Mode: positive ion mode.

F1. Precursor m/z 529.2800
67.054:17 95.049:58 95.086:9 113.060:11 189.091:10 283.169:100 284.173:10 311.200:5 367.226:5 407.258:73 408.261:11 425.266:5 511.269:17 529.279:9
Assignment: Ion formula C30H41O8+; adduct and structure open. Retention time: 6.0 min.
Fragment ions: 529.279 = precursor | 511.269 = C30H39O7+ | 407.258 = C27H35O3+ | 367.226 = C24H31O3+ | 311.200 = C21H27O2+ | 283.169 = C19H23O2+ | 189.091 = C12H13O2+ | 113.060 = C6H9O2+ | 95.086 = C7H11+ | 95.049 = C6H7O+ | 67.054 = C5H7+

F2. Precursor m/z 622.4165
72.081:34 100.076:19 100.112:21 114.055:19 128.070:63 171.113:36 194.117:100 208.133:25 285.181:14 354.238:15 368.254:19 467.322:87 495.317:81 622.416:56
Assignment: Ion C32H56N5O7+, likely [M+H]+ of C32H55N5O7; structure open. Retention time: 6.0 min.
Fragment ions: 622.416 = precursor | 495.317 = C25H43N4O6+ | 467.322 = C24H43N4O5+ | 368.254 = C19H34N3O4+ | 354.238 = C18H32N3O4+ | 285.181 = C14H25N2O4+ | 208.133 = C12H18NO2+ | 194.117 = C11H16NO2+ | 171.113 = C8H15N2O2+ | 128.070 = C6H10NO2+ | 114.055 = C5H8NO2+ | 100.112 = C6H14N+ | 100.076 = C5H10NO+ | 72.081 = C4H10N+

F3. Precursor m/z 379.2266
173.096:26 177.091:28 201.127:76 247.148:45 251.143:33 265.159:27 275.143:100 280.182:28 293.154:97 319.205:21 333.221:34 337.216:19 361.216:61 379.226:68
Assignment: Ion formula C25H31O3+; adduct and structure open. Retention time: 6.1 min.
Fragment ions: 379.226 = precursor | 361.216 = C25H29O2+ | 337.216 = C23H29O2+ | 333.221 = C24H29O+ | 319.205 = C23H27O+ | 293.154 = C20H21O2+ | 280.182 = C20H24O+• | 275.143 = C20H19O+ | 265.159 = C19H21O+ | 251.143 = C18H19O+ | 247.148 = C19H19+ | 201.127 = C14H17O+ | 177.091 = C11H13O2+ | 173.096 = C12H13O+

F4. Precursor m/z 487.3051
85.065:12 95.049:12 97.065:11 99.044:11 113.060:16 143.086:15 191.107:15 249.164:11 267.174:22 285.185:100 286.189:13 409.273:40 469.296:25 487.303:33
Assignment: Ion formula C29H43O6+; adduct and structure open. Retention time: 6.1 min.
Fragment ions: 487.303 = precursor | 469.296 = C29H41O5+ | 409.273 = C27H37O3+ | 285.185 = C19H25O2+ | 267.174 = C19H23O+ | 249.164 = C19H21+ | 191.107 = C12H15O2+ | 143.086 = C11H11+ | 113.060 = C6H9O2+ | 99.044 = C5H7O2+ | 97.065 = C6H9O+ | 95.049 = C6H7O+ | 85.065 = C5H9O+

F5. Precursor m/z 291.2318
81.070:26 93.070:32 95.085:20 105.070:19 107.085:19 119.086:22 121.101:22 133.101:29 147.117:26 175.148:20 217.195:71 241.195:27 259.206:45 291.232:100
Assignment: Ion formula C19H31O2+; adduct and structure open. Retention time: 6.1 min.
Fragment ions: 291.232 = precursor | 259.206 = C18H27O+ | 241.195 = C18H25+ | 217.195 = C16H25+ | 175.148 = C13H19+ | 147.117 = C11H15+ | 133.101 = C10H13+ | 121.101 = C9H13+ | 119.086 = C9H11+ | 107.085 = C8H11+ | 105.070 = C8H9+ | 95.085 = C7H11+ | 93.070 = C7H9+ | 81.070 = C6H9+

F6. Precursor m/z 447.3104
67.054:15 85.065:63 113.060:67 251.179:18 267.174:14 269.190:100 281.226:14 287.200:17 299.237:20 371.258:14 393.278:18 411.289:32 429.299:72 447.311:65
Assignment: Ion formula C27H43O5+; adduct and structure open. Retention time: 6.1 min.
Fragment ions: 447.311 = precursor | 429.299 = C27H41O4+ | 411.289 = C27H39O3+ | 393.278 = C27H37O2+ | 371.258 = C24H35O3+ | 299.237 = C21H31O+ | 287.200 = C19H27O2+ | 281.226 = C21H29+ | 269.190 = C19H25O+ | 113.060 = C6H9O2+ | 85.065 = C5H9O+ | 67.054 = C5H7+

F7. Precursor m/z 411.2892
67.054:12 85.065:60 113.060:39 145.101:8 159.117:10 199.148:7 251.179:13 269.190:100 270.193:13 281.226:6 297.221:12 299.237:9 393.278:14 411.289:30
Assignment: Ion formula C27H39O3+; adduct and structure open. Retention time: 6.1 min.
Fragment ions: 411.289 = precursor | 393.278 = C27H37O2+ | 299.237 = C21H31O+ | 297.221 = C21H29O+ | 281.226 = C21H29+ | 269.190 = C19H25O+ | 251.179 = C19H23+ | 199.148 = C15H19+ | 159.117 = C12H15+ | 145.101 = C11H13+ | 113.060 = C6H9O2+ | 85.065 = C5H9O+ | 67.054 = C5H7+

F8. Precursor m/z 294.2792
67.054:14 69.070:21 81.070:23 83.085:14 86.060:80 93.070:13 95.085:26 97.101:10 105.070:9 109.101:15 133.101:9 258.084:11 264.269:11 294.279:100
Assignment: Ion formula C19H36NO+; adduct and structure open. Retention time: 6.1 min.
Fragment ions: 294.279 = precursor | 264.269 = C18H34N+ | 133.101 = C10H13+ | 109.101 = C8H13+ | 105.070 = C8H9+ | 97.101 = C7H13+ | 95.085 = C7H11+ | 93.070 = C7H9+ | 86.060 = C4H8NO+ | 83.085 = C6H11+ | 81.070 = C6H9+ | 69.070 = C5H9+ | 67.054 = C5H7+

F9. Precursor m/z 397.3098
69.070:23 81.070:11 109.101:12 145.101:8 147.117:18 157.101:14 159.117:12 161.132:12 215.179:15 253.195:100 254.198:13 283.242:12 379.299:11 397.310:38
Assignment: Ion formula C27H41O2+; adduct and structure open. Retention time: 6.1 min.
Fragment ions: 397.310 = precursor | 379.299 = C27H39O+ | 283.242 = C21H31+ | 253.195 = C19H25+ | 215.179 = C16H23+ | 161.132 = C12H17+ | 159.117 = C12H15+ | 157.101 = C12H13+ | 147.117 = C11H15+ | 145.101 = C11H13+ | 109.101 = C8H13+ | 81.070 = C6H9+ | 69.070 = C5H9+

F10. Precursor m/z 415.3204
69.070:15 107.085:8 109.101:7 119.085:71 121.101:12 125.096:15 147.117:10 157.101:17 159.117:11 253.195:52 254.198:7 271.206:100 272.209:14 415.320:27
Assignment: Tentative: diosgenin (C27H42O3, [M+H]+), C1CC(C)COC12OC1CC3C4CC=C5CC(O)CCC5(C)C4CCC3(C)C1C2C, or a close isomer. Retention time: 6.1 min.
Fragment ions: 415.320 = precursor | 271.206 = C19H27O+ | 253.195 = C19H25+ | 159.117 = C12H15+ | 157.101 = C12H13+ | 147.117 = C11H15+ | 121.101 = C9H13+ | 119.085 = C9H11+ | 109.101 = C8H13+ | 107.085 = C8H11+

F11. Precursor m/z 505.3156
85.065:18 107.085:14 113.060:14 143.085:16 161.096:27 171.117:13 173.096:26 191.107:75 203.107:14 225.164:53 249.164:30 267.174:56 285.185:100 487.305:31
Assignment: Ion formula C29H45O7+; adduct and structure open. Retention time: 6.1 min.
Fragment ions: 487.305 = C29H43O6+ | 285.185 = C19H25O2+ | 267.174 = C19H23O+ | 249.164 = C19H21+ | 225.164 = C17H21+ | 203.107 = C13H15O2+ | 191.107 = C12H15O2+ | 173.096 = C12H13O+ | 171.117 = C13H15+ | 161.096 = C11H13O+ | 143.085 = C11H11+ | 113.060 = C6H9O2+ | 107.085 = C8H11+ | 85.065 = C5H9O+

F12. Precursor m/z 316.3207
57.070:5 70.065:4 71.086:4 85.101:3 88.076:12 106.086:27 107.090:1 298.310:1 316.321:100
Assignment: Ion formula C19H42NO2+; adduct and structure open. Retention time: 6.1 min.
Fragment ions: 316.321 = precursor | 298.310 = C19H40NO+ | 85.101 = C6H13+ | 71.086 = C5H11+ | 57.070 = C4H9+

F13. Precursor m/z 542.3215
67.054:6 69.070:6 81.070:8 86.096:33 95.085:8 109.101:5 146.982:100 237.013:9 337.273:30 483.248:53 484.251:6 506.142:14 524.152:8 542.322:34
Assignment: Ion C26H50NNaO7P+, likely [M+Na]+ of C26H50NO7P; structure open. Likely class: Glycerophospholipids. Retention time: 6.1 min.
Fragment ions: 542.322 = precursor | 483.248 = C23H41NaO7P+ | 337.273 = C21H37O3+ | 237.013 = C5H11NaO7P+ | 146.982 = C2H5NaO4P+ | 109.101 = C8H13+ | 95.085 = C7H11+ | 86.096 = C5H12N+ | 81.070 = C6H9+ | 69.070 = C5H9+ | 67.054 = C5H7+

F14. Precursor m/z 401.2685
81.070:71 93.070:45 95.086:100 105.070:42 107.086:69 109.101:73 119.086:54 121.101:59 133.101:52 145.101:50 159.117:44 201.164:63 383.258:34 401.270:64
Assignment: Ion formula C25H37O4+; adduct and structure open. Retention time: 6.1 min.
Fragment ions: 401.270 = precursor | 383.258 = C25H35O3+ | 201.164 = C15H21+ | 159.117 = C12H15+ | 145.101 = C11H13+ | 133.101 = C10H13+ | 121.101 = C9H13+ | 119.086 = C9H11+ | 109.101 = C8H13+ | 107.086 = C8H11+ | 105.070 = C8H9+ | 95.086 = C7H11+ | 93.070 = C7H9+ | 81.070 = C6H9+

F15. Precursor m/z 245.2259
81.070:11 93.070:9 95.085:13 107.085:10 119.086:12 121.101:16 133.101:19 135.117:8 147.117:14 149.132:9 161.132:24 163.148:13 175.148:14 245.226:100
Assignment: Ion formula C18H29+; adduct and structure open. Retention time: 6.1 min.
Fragment ions: 245.226 = precursor | 175.148 = C13H19+ | 163.148 = C12H19+ | 161.132 = C12H17+ | 149.132 = C11H17+ | 147.117 = C11H15+ | 135.117 = C10H15+ | 133.101 = C10H13+ | 121.101 = C9H13+ | 119.086 = C9H11+ | 107.085 = C8H11+ | 95.085 = C7H11+ | 93.070 = C7H9+ | 81.070 = C6H9+

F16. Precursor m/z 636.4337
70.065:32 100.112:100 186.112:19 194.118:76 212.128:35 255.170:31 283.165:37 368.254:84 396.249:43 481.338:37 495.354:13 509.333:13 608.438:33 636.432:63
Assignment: Ion C33H58N5O7+, likely [M+H]+ of C33H57N5O7; structure open. Retention time: 6.2 min.
Fragment ions: 636.432 = precursor | 608.438 = C32H58N5O6+ | 509.333 = C26H45N4O6+ | 495.354 = C26H47N4O5+ | 481.338 = C25H45N4O5+ | 396.249 = C20H34N3O5+ | 368.254 = C19H34N3O4+ | 283.165 = C14H23N2O4+ | 255.170 = C13H23N2O3+ | 212.128 = C11H18NO3+ | 194.118 = C11H16NO2+ | 186.112 = C9H16NO3+ | 100.112 = C6H14N+ | 70.065 = C4H8N+

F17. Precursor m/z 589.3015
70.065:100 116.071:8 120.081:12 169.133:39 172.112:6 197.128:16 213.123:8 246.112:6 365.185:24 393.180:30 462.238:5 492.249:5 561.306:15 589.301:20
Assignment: Ion C33H41N4O6+, likely [M+H]+ of C33H40N4O6; structure open. Retention time: 6.2 min.
Fragment ions: 589.301 = precursor | 561.306 = C32H41N4O5+ | 492.249 = C28H34N3O5+ | 462.238 = C27H32N3O4+ | 393.180 = C23H25N2O4+ | 365.185 = C22H25N2O3+ | 246.112 = C14H16NO3+ | 213.123 = C10H17N2O3+ | 197.128 = C10H17N2O2+ | 172.112 = C12H14N+ | 169.133 = C9H17N2O+ | 120.081 = C8H10N+ | 116.071 = C5H10NO2+ | 70.065 = C4H8N+
Chance of each structure for C33H40N4O6 [M+H]+: CC(C)C1NC(=O)C2CCCN2C(=O)C(Cc2ccccc2)NC(=O)C(Cc2ccccc2)OC(=O)C2CCCN2C1=O (in silico) (0.21) | other (0.79)

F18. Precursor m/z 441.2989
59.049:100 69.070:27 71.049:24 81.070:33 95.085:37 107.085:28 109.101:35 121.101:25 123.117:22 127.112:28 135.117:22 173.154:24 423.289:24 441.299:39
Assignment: Ion formula C28H41O4+; adduct and structure open. Retention time: 6.2 min.
Fragment ions: 441.299 = precursor | 423.289 = C28H39O3+ | 173.154 = C10H21O2+ | 135.117 = C10H15+ | 127.112 = C8H15O+ | 123.117 = C9H15+ | 121.101 = C9H13+ | 109.101 = C8H13+ | 107.085 = C8H11+ | 95.085 = C7H11+ | 81.070 = C6H9+ | 71.049 = C4H7O+ | 69.070 = C5H9+ | 59.049 = C3H7O+

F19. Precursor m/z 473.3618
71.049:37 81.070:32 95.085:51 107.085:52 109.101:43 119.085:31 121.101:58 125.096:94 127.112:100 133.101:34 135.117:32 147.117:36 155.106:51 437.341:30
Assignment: Ion formula C30H49O4+; adduct and structure open. Retention time: 6.2 min.
Fragment ions: 437.341 = C30H45O2+ | 155.106 = C9H15O2+ | 147.117 = C11H15+ | 135.117 = C10H15+ | 133.101 = C10H13+ | 127.112 = C8H15O+ | 125.096 = C8H13O+ | 121.101 = C9H13+ | 119.085 = C9H11+ | 109.101 = C8H13+ | 107.085 = C8H11+ | 95.085 = C7H11+ | 81.070 = C6H9+ | 71.049 = C4H7O+

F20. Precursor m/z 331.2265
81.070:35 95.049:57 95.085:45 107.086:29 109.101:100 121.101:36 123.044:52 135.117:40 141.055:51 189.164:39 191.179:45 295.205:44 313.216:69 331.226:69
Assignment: Ion formula C21H31O3+; adduct and structure open. Retention time: 6.2 min.
Fragment ions: 331.226 = precursor | 313.216 = C21H29O2+ | 295.205 = C21H27O+ | 191.179 = C14H23+ | 189.164 = C14H21+ | 141.055 = C7H9O3+ | 135.117 = C10H15+ | 123.044 = C7H7O2+ | 121.101 = C9H13+ | 109.101 = C8H13+ | 107.086 = C8H11+ | 95.085 = C7H11+ | 95.049 = C6H7O+ | 81.070 = C6H9+

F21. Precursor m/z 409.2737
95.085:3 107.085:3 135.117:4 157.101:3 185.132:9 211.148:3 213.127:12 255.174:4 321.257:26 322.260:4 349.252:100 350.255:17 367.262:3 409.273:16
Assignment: Ion formula C27H37O3+; adduct and structure open. Retention time: 6.2 min.
Fragment ions: 409.273 = precursor | 349.252 = C25H33O+ | 321.257 = C24H33+ | 255.174 = C18H23O+ | 213.127 = C15H17O+ | 185.132 = C14H17+ | 135.117 = C10H15+

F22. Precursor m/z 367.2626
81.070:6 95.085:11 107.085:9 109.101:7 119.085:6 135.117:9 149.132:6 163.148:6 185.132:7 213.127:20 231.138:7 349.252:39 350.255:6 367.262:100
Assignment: Ion formula C25H35O2+; adduct and structure open. Likely class: Prenol lipids. Retention time: 6.2 min.
Fragment ions: 367.262 = precursor | 349.252 = C25H33O+ | 231.138 = C15H19O2+ | 213.127 = C15H17O+ | 185.132 = C14H17+ | 163.148 = C12H19+ | 149.132 = C11H17+ | 135.117 = C10H15+ | 119.085 = C9H11+ | 109.101 = C8H13+ | 107.085 = C8H11+ | 95.085 = C7H11+ | 81.070 = C6H9+

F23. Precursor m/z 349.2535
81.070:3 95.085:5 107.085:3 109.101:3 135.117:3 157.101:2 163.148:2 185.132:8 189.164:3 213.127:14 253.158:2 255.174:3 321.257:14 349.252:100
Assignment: Ion formula C25H33O+; adduct and structure open. Retention time: 6.3 min.
Fragment ions: 349.252 = precursor | 321.257 = C24H33+ | 255.174 = C18H23O+ | 253.158 = C18H21O+ | 213.127 = C15H17O+ | 189.164 = C14H21+ | 185.132 = C14H17+ | 163.148 = C12H19+ | 157.101 = C12H13+ | 135.117 = C10H15+ | 109.101 = C8H13+ | 107.085 = C8H11+ | 95.085 = C7H11+ | 81.070 = C6H9+

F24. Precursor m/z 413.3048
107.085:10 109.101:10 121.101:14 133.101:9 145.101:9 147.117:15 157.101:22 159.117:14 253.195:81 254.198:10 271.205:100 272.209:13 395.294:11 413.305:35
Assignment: Ion formula C27H41O3+; adduct and structure open. Retention time: 6.3 min.
Fragment ions: 413.305 = precursor | 395.294 = C27H39O2+ | 271.205 = C19H27O+ | 253.195 = C19H25+ | 159.117 = C12H15+ | 157.101 = C12H13+ | 147.117 = C11H15+ | 145.101 = C11H13+ | 133.101 = C10H13+ | 121.101 = C9H13+ | 109.101 = C8H13+ | 107.085 = C8H11+

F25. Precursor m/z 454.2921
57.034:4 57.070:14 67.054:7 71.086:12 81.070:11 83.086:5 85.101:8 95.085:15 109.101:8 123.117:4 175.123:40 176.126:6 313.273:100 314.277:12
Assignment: Level 3: LPE 16:0 | C21H44NO7P | [M+H]+. The spectrum gives chain length, not branching or attachment site. Retention time: 6.3 min.
Fragment ions: 313.273 = C19H37O3+ | 123.117 = C9H15+ | 109.101 = C8H13+ | 95.085 = C7H11+ | 85.101 = C6H13+ | 83.086 = C6H11+ | 81.070 = C6H9+ | 71.086 = C5H11+ | 67.054 = C5H7+ | 57.070 = C4H9+ | 57.034 = C3H5O+

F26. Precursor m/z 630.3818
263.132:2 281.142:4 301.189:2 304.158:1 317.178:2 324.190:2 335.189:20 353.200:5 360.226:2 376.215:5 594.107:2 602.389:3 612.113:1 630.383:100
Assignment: Ion C31H53N5NaO7+, likely [M+Na]+ of C31H53N5O7; structure open. Likely class: Peptidomimetics. This ion alone may not settle the call. Retention time: 6.3 min.
Fragment ions: 630.383 = precursor | 602.389 = C30H53N5NaO6+ | 376.215 = C13H31N5NaO6+ | 360.226 = C18H31N3NaO3+ | 335.189 = C11H28N4NaO6+ | 324.190 = C14H27N3NaO4+ | 317.178 = C11H26N4NaO5+ | 301.189 = C16H26N2NaO2+ | 263.132 = C7H20N4NaO5+

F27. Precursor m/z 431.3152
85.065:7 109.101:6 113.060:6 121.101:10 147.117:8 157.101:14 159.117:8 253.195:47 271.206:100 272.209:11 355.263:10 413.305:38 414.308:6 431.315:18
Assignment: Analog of diosgenin (CC1CCC2(OC1)OC1CC3C4CC=C5CC(O)CCC5(C)C4CCC3(C)C1C2C); mass difference +15.9949, +O. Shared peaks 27, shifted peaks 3. That gives C27H42O4 ([M+H]+). The formula is firmer than the structure. Retention time: 6.3 min.
Fragment ions: 431.315 = precursor | 271.206 = C19H27O+ | 253.195 = C19H25+ | 159.117 = C12H15+ | 157.101 = C12H13+ | 147.117 = C11H15+ | 121.101 = C9H13+ | 109.101 = C8H13+

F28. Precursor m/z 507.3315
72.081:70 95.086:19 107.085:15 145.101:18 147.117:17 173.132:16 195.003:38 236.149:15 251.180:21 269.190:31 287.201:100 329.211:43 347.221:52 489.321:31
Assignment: Ion C29H47O7+, likely [M+H]+ of C29H46O7; structure open. Retention time: 6.3 min.
Fragment ions: 489.321 = C29H45O6+ | 347.221 = C21H31O4+ | 329.211 = C21H29O3+ | 287.201 = C19H27O2+ | 269.190 = C19H25O+ | 251.180 = C19H23+ | 173.132 = C13H17+ | 147.117 = C11H15+ | 145.101 = C11H13+ | 107.085 = C8H11+ | 95.086 = C7H11+

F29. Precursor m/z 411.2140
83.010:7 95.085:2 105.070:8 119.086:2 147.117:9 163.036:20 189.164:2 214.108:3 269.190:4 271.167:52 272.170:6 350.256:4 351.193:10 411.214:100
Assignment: Ion C23H32NaO5+, likely [M+Na]+ of C23H32O5; structure open. Retention time: 6.3 min.
Fragment ions: 411.214 = precursor | 351.193 = C21H28NaO3+ | 271.167 = C16H24NaO2+ | 269.190 = C19H25O+ | 163.036 = C7H8NaO3+ | 147.117 = C11H15+ | 105.070 = C8H9+ | 83.010 = C2H4NaO2+
Chance of each structure for C23H32O5 [M+Na]+: Tricycloalternarene b, CC(=O)OCC(C)=CCCC(C)C1=CCC2(C)OC3=C(CC12)C(=O)C(O)CC3 (0.11) | other (0.89)

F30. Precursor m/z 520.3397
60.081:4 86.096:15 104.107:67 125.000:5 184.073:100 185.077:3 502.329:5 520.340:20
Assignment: LPC 18:2, C26H50NO7P, [M+H]+; lysophosphatidylcholine by its class-specific fragments. Retention time: 6.3 min.
Fragment ions: 520.340 = precursor | 502.329 = C26H49NO6P+ | 184.073 = C5H15NO4P+ | 125.000 = C2H6O4P+ | 104.107 = C5H14NO+ | 86.096 = C5H12N+ | 60.081 = C3H10N+

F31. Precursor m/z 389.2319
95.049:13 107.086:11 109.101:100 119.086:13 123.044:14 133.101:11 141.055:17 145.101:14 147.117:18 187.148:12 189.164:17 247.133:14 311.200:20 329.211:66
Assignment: Ion formula C23H33O5+; adduct and structure open. Retention time: 6.3 min.
Fragment ions: 329.211 = C21H29O3+ | 311.200 = C21H27O2+ | 247.133 = C15H19O3+ | 189.164 = C14H21+ | 187.148 = C14H19+ | 147.117 = C11H15+ | 145.101 = C11H13+ | 141.055 = C7H9O3+ | 133.101 = C10H13+ | 123.044 = C7H7O2+ | 119.086 = C9H11+ | 109.101 = C8H13+ | 107.086 = C8H11+ | 95.049 = C6H7O+

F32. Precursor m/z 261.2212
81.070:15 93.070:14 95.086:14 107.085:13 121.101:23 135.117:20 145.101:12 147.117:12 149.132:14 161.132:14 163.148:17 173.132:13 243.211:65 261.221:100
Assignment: Ion formula C18H29O+; adduct and structure open. Retention time: 6.3 min.
Fragment ions: 261.221 = precursor | 243.211 = C18H27+ | 173.132 = C13H17+ | 163.148 = C12H19+ | 161.132 = C12H17+ | 149.132 = C11H17+ | 147.117 = C11H15+ | 145.101 = C11H13+ | 135.117 = C10H15+ | 121.101 = C9H13+ | 107.085 = C8H11+ | 95.086 = C7H11+ | 93.070 = C7H9+ | 81.070 = C6H9+

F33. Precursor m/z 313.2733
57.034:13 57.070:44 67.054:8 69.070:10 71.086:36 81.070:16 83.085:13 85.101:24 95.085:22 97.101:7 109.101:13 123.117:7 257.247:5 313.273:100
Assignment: Ion formula C19H37O3+; adduct and structure open. Retention time: 6.3 min.
Fragment ions: 313.273 = precursor | 257.247 = C16H33O2+ | 123.117 = C9H15+ | 109.101 = C8H13+ | 97.101 = C7H13+ | 95.085 = C7H11+ | 85.101 = C6H13+ | 83.085 = C6H11+ | 81.070 = C6H9+ | 71.086 = C5H11+ | 69.070 = C5H9+ | 67.054 = C5H7+ | 57.070 = C4H9+ | 57.034 = C3H5O+

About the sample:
Organism: Alternaria
Instrument: Q Exactive
Method: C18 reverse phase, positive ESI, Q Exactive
Time: 3 weeks
Material: fungal culture extract
Extract: ethyl acetate
Title: Chemical and Genetic Fungal Diversity
Keywords: LCMS, ALTERNARIA
MassIVE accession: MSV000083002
